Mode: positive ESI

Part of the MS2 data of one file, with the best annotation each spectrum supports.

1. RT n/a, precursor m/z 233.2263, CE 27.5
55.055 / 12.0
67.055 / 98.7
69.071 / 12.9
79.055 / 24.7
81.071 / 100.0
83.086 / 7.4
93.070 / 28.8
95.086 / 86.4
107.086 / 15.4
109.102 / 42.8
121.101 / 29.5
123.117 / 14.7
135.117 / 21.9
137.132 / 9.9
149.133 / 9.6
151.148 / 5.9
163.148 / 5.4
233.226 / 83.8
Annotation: Ion formula C17H29+; adduct and structure open.
Chance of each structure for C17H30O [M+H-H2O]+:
- 0.11 heptadeca-7,9,12-trien-6-ol, CCCCC=CCC=CC=CC(O)CCCCC
- 0.04 C=CCCCCCC(O)C=CC=CCCCCC (in silico)
- 0.85 none of these
Peak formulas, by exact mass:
- 55.055 C4H7+
- 67.055 C5H7+
- 69.071 C5H9+
- 79.055 C6H7+
- 81.071 C6H9+
- 83.086 C6H11+
- 93.070 C7H9+
- 95.086 C7H11+
- 107.086 C8H11+
- 109.102 C8H13+
- 121.101 C9H13+
- 123.117 C9H15+
- 135.117 C10H15+ (C7H14 lost)
- 137.132 C10H17+ (C7H12 lost)
- 149.133 C11H17+ (C6H12 lost)
- 151.148 C11H19+ (C6H10 lost)
- 163.148 C12H19+ (C5H10 lost)
- 233.226 C17H29+ precursor

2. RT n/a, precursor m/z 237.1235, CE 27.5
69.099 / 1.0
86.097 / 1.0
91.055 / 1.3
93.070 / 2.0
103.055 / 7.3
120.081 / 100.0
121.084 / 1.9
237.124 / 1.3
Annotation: C12H17N2O3+; most likely C12H16N2O3 as [M+H]+. No structure assigned. Likely class: Carboxylic acids and derivatives.
Peak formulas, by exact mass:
- 103.055 C8H7+
- 120.081 C8H10N+
- 237.124 C12H17N2O3+ precursor

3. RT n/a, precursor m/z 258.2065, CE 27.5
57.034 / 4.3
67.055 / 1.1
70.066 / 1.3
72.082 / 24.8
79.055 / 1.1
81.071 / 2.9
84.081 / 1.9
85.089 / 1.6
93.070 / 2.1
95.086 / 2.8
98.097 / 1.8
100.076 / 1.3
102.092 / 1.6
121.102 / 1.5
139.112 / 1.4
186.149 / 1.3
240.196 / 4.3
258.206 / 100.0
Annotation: Ion formula C14H28NO3+; adduct and structure open.
Peak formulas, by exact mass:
- 57.034 C3H5O+
- 67.055 C5H7+
- 70.066 C4H8N+
- 72.082 C4H10N+
- 79.055 C6H7+
- 81.071 C6H9+
- 84.081 C5H10N+
- 93.070 C7H9+
- 95.086 C7H11+
- 98.097 C6H12N+
- 100.076 C5H10NO+
- 102.092 C5H12NO+
- 121.102 C9H13+
- 139.112 C9H15O+
- 186.149 C10H20NO2+ (C4H8O lost)
- 240.196 C14H26NO2+ (H2O lost)
- 258.206 C14H28NO3+ precursor

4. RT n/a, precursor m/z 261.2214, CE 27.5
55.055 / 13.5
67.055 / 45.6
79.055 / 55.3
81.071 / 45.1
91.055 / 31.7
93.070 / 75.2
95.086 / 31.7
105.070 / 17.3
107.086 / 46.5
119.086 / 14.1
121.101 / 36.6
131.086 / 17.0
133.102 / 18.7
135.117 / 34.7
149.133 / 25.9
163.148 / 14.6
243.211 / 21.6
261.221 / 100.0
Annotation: Ion formula C18H29O+; adduct and structure open.
Peak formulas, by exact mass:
- 55.055 C4H7+
- 67.055 C5H7+
- 79.055 C6H7+
- 81.071 C6H9+
- 91.055 C7H7+
- 93.070 C7H9+
- 95.086 C7H11+
- 105.070 C8H9+
- 107.086 C8H11+
- 119.086 C9H11+
- 121.101 C9H13+
- 131.086 C10H11+
- 133.102 C10H13+
- 135.117 C10H15+
- 149.133 C11H17+
- 163.148 C12H19+ (C6H10O lost)
- 243.211 C18H27+ (H2O lost)
- 261.221 C18H29O+ precursor

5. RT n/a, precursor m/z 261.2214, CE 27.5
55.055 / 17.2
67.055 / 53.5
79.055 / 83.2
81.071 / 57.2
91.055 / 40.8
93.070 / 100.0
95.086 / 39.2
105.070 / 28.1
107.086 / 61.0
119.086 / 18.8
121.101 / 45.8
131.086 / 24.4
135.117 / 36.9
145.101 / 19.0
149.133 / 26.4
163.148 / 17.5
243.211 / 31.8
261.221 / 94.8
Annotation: Ion formula C18H29O+; adduct and structure open.
Peak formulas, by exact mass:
- 55.055 C4H7+
- 67.055 C5H7+
- 79.055 C6H7+
- 81.071 C6H9+
- 91.055 C7H7+
- 93.070 C7H9+
- 95.086 C7H11+
- 105.070 C8H9+
- 107.086 C8H11+
- 119.086 C9H11+
- 121.101 C9H13+
- 131.086 C10H11+
- 135.117 C10H15+
- 145.101 C11H13+
- 149.133 C11H17+
- 163.148 C12H19+ (C6H10O lost)
- 243.211 C18H27+ (H2O lost)
- 261.221 C18H29O+ precursor

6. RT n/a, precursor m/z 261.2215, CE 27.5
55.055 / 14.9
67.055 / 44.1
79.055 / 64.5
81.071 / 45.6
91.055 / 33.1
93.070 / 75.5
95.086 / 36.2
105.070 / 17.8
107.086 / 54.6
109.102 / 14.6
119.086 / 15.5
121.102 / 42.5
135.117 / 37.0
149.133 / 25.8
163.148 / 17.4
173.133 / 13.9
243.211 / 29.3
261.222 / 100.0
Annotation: Ion formula C18H29O+; adduct and structure open.
Peak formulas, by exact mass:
- 55.055 C4H7+
- 67.055 C5H7+
- 79.055 C6H7+
- 81.071 C6H9+
- 91.055 C7H7+
- 93.070 C7H9+
- 95.086 C7H11+
- 105.070 C8H9+
- 107.086 C8H11+
- 109.102 C8H13+
- 119.086 C9H11+
- 121.102 C9H13+
- 135.117 C10H15+
- 149.133 C11H17+
- 163.148 C12H19+ (C6H10O lost)
- 173.133 C13H17+ (C5H12O lost)
- 243.211 C18H27+ (H2O lost)
- 261.222 C18H29O+ precursor

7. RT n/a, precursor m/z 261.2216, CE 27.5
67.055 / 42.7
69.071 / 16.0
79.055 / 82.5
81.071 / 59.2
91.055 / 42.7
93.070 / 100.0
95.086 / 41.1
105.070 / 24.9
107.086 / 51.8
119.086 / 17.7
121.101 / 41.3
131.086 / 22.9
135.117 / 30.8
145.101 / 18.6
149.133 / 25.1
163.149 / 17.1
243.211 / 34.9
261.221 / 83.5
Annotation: Ion formula C18H29O+; adduct and structure open.
Peak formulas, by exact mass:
- 67.055 C5H7+
- 69.071 C5H9+
- 79.055 C6H7+
- 81.071 C6H9+
- 91.055 C7H7+
- 93.070 C7H9+
- 95.086 C7H11+
- 105.070 C8H9+
- 107.086 C8H11+
- 119.086 C9H11+
- 121.101 C9H13+
- 131.086 C10H11+
- 135.117 C10H15+
- 145.101 C11H13+
- 149.133 C11H17+
- 163.149 C12H19+ (C6H10O lost)
- 243.211 C18H27+ (H2O lost)
- 261.221 C18H29O+ precursor

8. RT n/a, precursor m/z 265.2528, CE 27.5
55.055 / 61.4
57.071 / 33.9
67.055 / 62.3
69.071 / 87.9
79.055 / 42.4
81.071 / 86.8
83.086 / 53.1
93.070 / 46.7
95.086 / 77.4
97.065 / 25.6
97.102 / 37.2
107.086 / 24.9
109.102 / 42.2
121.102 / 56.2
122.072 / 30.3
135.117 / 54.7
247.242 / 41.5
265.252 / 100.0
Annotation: C18H33O+; most likely C18H34O2 as [M+H-H2O]+. No structure assigned. Likely class: Fatty Acyls.
Peak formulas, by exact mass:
- 55.055 C4H7+
- 57.071 C4H9+
- 67.055 C5H7+
- 69.071 C5H9+
- 79.055 C6H7+
- 81.071 C6H9+
- 83.086 C6H11+
- 93.070 C7H9+
- 95.086 C7H11+
- 97.065 C6H9O+
- 97.102 C7H13+
- 107.086 C8H11+
- 109.102 C8H13+
- 121.102 C9H13+
- 135.117 C10H15+
- 265.252 C18H33O+ precursor

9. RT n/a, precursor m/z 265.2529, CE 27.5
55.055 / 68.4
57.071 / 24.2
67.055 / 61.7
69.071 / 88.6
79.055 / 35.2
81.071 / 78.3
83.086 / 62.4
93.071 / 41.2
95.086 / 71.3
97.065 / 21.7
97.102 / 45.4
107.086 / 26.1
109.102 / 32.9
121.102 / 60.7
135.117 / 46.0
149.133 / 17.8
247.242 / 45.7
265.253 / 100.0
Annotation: C18H33O+; most likely C18H34O2 as [M+H-H2O]+. No structure assigned. Likely class: Fatty Acyls.
Peak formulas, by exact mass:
- 55.055 C4H7+
- 57.071 C4H9+
- 67.055 C5H7+
- 69.071 C5H9+
- 79.055 C6H7+
- 81.071 C6H9+
- 83.086 C6H11+
- 93.071 C7H9+
- 95.086 C7H11+
- 97.065 C6H9O+
- 97.102 C7H13+
- 107.086 C8H11+
- 109.102 C8H13+
- 121.102 C9H13+
- 135.117 C10H15+
- 149.133 C11H17+
- 247.242 C18H31+ (H2O lost)
- 265.253 C18H33O+ precursor

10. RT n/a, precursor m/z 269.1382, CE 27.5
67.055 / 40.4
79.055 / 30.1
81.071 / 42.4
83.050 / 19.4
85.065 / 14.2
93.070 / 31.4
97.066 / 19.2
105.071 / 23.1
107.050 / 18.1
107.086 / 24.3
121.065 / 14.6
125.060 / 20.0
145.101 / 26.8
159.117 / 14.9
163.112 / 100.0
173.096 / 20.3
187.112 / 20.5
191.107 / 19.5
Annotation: Ion formula C14H21O5+; adduct and structure open.
Peak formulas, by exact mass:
- 67.055 C5H7+
- 79.055 C6H7+
- 81.071 C6H9+
- 83.050 C5H7O+
- 85.065 C5H9O+
- 93.070 C7H9+
- 97.066 C6H9O+
- 105.071 C8H9+
- 107.050 C7H7O+
- 107.086 C8H11+
- 121.065 C8H9O+
- 125.060 C7H9O2+
- 145.101 C11H13+
- 159.117 C12H15+
- 163.112 C11H15O+
- 173.096 C12H13O+ (C2H8O4 lost)
- 187.112 C13H15O+ (CH6O4 lost)
- 191.107 C12H15O2+ (C2H6O3 lost)

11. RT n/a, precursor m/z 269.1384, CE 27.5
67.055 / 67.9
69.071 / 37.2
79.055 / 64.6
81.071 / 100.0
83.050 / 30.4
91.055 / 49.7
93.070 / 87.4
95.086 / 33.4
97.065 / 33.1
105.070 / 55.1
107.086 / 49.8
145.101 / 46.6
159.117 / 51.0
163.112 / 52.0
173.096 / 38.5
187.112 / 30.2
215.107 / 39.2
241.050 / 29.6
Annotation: Ion formula C14H21O5+; adduct and structure open.
Peak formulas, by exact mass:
- 67.055 C5H7+
- 69.071 C5H9+
- 79.055 C6H7+
- 81.071 C6H9+
- 83.050 C5H7O+
- 91.055 C7H7+
- 93.070 C7H9+
- 95.086 C7H11+
- 97.065 C6H9O+
- 105.070 C8H9+
- 107.086 C8H11+
- 145.101 C11H13+
- 159.117 C12H15+
- 163.112 C11H15O+
- 173.096 C12H13O+ (C2H8O4 lost)
- 187.112 C13H15O+ (CH6O4 lost)
- 215.107 C14H15O2+ (3 H2O lost)

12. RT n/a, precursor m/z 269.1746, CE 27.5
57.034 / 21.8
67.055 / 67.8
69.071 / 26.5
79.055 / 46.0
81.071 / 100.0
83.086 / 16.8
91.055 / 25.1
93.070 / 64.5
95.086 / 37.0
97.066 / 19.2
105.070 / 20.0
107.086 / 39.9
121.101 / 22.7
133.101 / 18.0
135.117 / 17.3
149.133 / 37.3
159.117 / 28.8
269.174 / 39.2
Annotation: Ion formula C15H25O4+; adduct and structure open.
Peak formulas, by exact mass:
- 57.034 C3H5O+
- 67.055 C5H7+
- 69.071 C5H9+
- 79.055 C6H7+
- 81.071 C6H9+
- 83.086 C6H11+
- 91.055 C7H7+
- 93.070 C7H9+
- 95.086 C7H11+
- 97.066 C6H9O+
- 105.070 C8H9+
- 107.086 C8H11+
- 121.101 C9H13+
- 133.101 C10H13+
- 135.117 C10H15+
- 149.133 C11H17+
- 159.117 C12H15+
- 269.174 C15H25O4+ precursor

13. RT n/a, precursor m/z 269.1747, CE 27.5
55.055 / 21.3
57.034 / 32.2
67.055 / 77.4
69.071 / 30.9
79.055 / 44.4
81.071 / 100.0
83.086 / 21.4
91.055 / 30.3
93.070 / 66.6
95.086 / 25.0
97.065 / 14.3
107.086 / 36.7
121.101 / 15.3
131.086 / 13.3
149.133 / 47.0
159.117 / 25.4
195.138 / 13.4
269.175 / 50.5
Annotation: Ion formula C15H25O4+; adduct and structure open.
Peak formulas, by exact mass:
- 55.055 C4H7+
- 57.034 C3H5O+
- 67.055 C5H7+
- 69.071 C5H9+
- 79.055 C6H7+
- 81.071 C6H9+
- 83.086 C6H11+
- 91.055 C7H7+
- 93.070 C7H9+
- 95.086 C7H11+
- 97.065 C6H9O+
- 107.086 C8H11+
- 121.101 C9H13+
- 131.086 C10H11+
- 149.133 C11H17+
- 159.117 C12H15+
- 195.138 C12H19O2+ (C3H6O2 lost)
- 269.175 C15H25O4+ precursor

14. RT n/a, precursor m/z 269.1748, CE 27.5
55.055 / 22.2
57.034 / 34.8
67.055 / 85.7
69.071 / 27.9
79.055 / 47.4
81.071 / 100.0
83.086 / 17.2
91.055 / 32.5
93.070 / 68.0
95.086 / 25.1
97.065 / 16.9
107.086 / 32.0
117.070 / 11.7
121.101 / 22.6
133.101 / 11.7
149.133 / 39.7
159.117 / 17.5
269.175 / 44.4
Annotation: Ion formula C15H25O4+; adduct and structure open.
Peak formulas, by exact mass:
- 55.055 C4H7+
- 57.034 C3H5O+
- 67.055 C5H7+
- 69.071 C5H9+
- 79.055 C6H7+
- 81.071 C6H9+
- 83.086 C6H11+
- 91.055 C7H7+
- 93.070 C7H9+
- 95.086 C7H11+
- 97.065 C6H9O+
- 107.086 C8H11+
- 117.070 C9H9+
- 121.101 C9H13+
- 133.101 C10H13+
- 149.133 C11H17+
- 159.117 C12H15+
- 269.175 C15H25O4+ precursor

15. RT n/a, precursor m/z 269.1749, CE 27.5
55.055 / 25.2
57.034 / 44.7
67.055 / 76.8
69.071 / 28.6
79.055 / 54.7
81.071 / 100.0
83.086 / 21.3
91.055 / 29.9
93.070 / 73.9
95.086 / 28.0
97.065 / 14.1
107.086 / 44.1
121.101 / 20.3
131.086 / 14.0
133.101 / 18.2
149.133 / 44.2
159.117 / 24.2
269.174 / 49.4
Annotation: Ion formula C15H25O4+; adduct and structure open.
Peak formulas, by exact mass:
- 55.055 C4H7+
- 57.034 C3H5O+
- 67.055 C5H7+
- 69.071 C5H9+
- 79.055 C6H7+
- 81.071 C6H9+
- 83.086 C6H11+
- 91.055 C7H7+
- 93.070 C7H9+
- 95.086 C7H11+
- 97.065 C6H9O+
- 107.086 C8H11+
- 121.101 C9H13+
- 131.086 C10H11+
- 133.101 C10H13+
- 149.133 C11H17+
- 159.117 C12H15+
- 269.174 C15H25O4+ precursor

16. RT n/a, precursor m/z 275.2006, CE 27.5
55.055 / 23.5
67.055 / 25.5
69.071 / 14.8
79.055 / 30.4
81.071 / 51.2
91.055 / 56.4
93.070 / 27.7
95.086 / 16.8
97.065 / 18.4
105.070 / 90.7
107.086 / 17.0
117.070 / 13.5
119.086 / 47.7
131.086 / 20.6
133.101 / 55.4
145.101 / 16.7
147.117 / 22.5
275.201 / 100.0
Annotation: Ion formula C18H27O2+; adduct and structure open. Likely class: Fatty Acyls.
Peak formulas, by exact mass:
- 55.055 C4H7+
- 67.055 C5H7+
- 69.071 C5H9+
- 79.055 C6H7+
- 81.071 C6H9+
- 91.055 C7H7+
- 93.070 C7H9+
- 95.086 C7H11+
- 97.065 C6H9O+
- 105.070 C8H9+
- 107.086 C8H11+
- 117.070 C9H9+
- 119.086 C9H11+
- 131.086 C10H11+
- 133.101 C10H13+
- 145.101 C11H13+
- 147.117 C11H15+
- 275.201 C18H27O2+ precursor

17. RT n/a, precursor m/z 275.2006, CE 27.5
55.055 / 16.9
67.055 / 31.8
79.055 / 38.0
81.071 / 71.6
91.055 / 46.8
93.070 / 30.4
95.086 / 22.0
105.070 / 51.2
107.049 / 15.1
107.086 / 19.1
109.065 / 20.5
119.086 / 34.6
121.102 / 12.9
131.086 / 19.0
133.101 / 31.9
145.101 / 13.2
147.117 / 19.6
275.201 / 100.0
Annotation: Ion formula C18H27O2+; adduct and structure open. Likely class: Fatty Acyls.
Peak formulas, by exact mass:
- 55.055 C4H7+
- 67.055 C5H7+
- 79.055 C6H7+
- 81.071 C6H9+
- 91.055 C7H7+
- 93.070 C7H9+
- 95.086 C7H11+
- 105.070 C8H9+
- 107.049 C7H7O+
- 107.086 C8H11+
- 109.065 C7H9O+
- 119.086 C9H11+
- 121.102 C9H13+
- 131.086 C10H11+
- 133.101 C10H13+
- 145.101 C11H13+
- 147.117 C11H15+
- 275.201 C18H27O2+ precursor

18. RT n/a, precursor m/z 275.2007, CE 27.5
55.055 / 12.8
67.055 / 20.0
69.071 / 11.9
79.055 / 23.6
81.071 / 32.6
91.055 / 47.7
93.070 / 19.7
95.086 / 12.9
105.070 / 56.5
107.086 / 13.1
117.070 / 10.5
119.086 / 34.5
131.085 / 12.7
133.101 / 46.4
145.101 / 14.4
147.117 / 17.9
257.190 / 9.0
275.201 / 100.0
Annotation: Ion formula C18H27O2+; adduct and structure open. Likely class: Fatty Acyls.
Peak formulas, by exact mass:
- 55.055 C4H7+
- 67.055 C5H7+
- 69.071 C5H9+
- 79.055 C6H7+
- 81.071 C6H9+
- 91.055 C7H7+
- 93.070 C7H9+
- 95.086 C7H11+
- 105.070 C8H9+
- 107.086 C8H11+
- 117.070 C9H9+
- 119.086 C9H11+
- 131.085 C10H11+
- 133.101 C10H13+
- 145.101 C11H13+
- 147.117 C11H15+
- 257.190 C18H25O+ (H2O lost)
- 275.201 C18H27O2+ precursor

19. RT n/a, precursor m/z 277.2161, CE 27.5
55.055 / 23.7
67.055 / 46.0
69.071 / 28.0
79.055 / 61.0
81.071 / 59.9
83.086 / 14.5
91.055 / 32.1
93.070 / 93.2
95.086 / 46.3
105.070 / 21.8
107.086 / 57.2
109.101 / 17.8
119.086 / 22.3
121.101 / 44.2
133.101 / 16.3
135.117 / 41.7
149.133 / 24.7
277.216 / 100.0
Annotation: Ion formula C18H29O2+; adduct and structure open.
Peak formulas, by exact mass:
- 55.055 C4H7+
- 67.055 C5H7+
- 69.071 C5H9+
- 79.055 C6H7+
- 81.071 C6H9+
- 83.086 C6H11+
- 91.055 C7H7+
- 93.070 C7H9+
- 95.086 C7H11+
- 105.070 C8H9+
- 107.086 C8H11+
- 109.101 C8H13+
- 119.086 C9H11+
- 121.101 C9H13+
- 133.101 C10H13+
- 135.117 C10H15+
- 149.133 C11H17+
- 277.216 C18H29O2+ precursor

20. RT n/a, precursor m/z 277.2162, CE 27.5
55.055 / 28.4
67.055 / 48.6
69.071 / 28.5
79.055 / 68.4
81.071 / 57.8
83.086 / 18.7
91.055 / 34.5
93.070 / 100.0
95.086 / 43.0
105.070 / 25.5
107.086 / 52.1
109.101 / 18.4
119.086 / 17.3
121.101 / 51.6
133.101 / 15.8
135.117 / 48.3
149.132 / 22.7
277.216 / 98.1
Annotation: Ion formula C18H29O2+; adduct and structure open.
Peak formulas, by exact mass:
- 55.055 C4H7+
- 67.055 C5H7+
- 69.071 C5H9+
- 79.055 C6H7+
- 81.071 C6H9+
- 83.086 C6H11+
- 91.055 C7H7+
- 93.070 C7H9+
- 95.086 C7H11+
- 105.070 C8H9+
- 107.086 C8H11+
- 109.101 C8H13+
- 119.086 C9H11+
- 121.101 C9H13+
- 133.101 C10H13+
- 135.117 C10H15+
- 149.132 C11H17+
- 277.216 C18H29O2+ precursor
